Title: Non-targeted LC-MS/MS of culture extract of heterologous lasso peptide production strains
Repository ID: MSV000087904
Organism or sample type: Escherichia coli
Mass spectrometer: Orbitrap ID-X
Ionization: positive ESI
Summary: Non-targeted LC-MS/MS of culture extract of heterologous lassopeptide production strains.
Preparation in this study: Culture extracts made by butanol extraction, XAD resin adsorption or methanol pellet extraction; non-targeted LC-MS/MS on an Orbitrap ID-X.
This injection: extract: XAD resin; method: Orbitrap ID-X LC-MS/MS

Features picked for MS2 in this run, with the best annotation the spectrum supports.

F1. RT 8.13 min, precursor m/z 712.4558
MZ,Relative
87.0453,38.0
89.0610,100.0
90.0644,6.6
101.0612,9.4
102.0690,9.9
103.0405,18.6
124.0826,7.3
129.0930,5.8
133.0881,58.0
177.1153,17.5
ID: No annotation.

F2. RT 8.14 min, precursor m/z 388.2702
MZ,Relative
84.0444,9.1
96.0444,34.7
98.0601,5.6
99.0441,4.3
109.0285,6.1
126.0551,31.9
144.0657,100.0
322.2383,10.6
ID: Composition C20H38NO6+; not identified further.
Peak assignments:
- 322.2383 C19H32NO3+ (CH6O3 lost)
- 144.0657 C6H10NO3+
- 126.0551 C6H8NO2+
- 109.0285 C6H5O2+
- 99.0441 C5H7O2+
- 98.0601 C5H8NO+
- 96.0444 C5H6NO+
- 84.0444 C4H6NO+

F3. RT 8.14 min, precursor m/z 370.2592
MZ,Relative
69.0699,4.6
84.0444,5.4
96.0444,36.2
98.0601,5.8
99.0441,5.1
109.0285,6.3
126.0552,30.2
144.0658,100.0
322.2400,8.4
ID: Composition C20H36NO5+; not identified further.
Peak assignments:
- 144.0658 C6H10NO3+
- 126.0552 C6H8NO2+
- 109.0285 C6H5O2+
- 99.0441 C5H7O2+
- 98.0601 C5H8NO+
- 96.0444 C5H6NO+
- 84.0444 C4H6NO+
- 69.0699 C5H9+

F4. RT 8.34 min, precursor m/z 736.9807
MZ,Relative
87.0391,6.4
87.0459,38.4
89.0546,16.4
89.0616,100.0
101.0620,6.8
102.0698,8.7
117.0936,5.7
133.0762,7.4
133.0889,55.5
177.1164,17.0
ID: Not annotated.

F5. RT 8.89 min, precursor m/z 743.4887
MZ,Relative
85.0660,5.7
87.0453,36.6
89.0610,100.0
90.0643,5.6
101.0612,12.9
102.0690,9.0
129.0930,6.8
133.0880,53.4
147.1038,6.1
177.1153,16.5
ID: No annotation.

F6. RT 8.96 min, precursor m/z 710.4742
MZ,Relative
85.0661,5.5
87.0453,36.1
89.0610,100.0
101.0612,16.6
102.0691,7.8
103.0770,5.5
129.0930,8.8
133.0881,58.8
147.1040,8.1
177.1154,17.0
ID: Unknown.

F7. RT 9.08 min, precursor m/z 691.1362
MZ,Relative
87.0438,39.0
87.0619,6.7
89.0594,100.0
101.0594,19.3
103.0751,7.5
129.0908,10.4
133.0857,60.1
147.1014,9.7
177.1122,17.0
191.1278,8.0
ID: Ion C27H31O21+; neutral C27H30O21, RDBE 13; structure open.
Peak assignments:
- 191.1278 C9H19O4+
- 177.1122 C8H17O4+
- 147.1014 C7H15O3+
- 129.0908 C7H13O2+
- 103.0751 C5H11O2+
- 101.0594 C5H9O2+
- 89.0594 C4H9O2+
- 87.0438 C4H7O2+

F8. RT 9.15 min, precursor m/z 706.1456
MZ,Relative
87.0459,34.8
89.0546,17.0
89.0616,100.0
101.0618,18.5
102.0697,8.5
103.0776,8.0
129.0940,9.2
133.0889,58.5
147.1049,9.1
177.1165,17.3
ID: Unknown.

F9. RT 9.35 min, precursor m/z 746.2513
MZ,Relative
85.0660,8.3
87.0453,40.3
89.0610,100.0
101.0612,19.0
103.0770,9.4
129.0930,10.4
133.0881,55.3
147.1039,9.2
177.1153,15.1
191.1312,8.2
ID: No confident match or formula.

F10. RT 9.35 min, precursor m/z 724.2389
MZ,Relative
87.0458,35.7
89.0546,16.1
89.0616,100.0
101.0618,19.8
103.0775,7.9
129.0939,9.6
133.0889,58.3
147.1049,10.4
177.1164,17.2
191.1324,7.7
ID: No annotation.

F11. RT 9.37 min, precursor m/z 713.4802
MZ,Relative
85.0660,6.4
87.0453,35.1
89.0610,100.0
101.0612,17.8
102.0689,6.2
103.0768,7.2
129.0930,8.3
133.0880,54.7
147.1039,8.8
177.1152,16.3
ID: No confident match or formula.

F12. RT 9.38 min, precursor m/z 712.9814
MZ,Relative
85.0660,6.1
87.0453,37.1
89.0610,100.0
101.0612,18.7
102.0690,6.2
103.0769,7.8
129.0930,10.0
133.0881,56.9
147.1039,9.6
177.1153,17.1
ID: No confident match or formula.
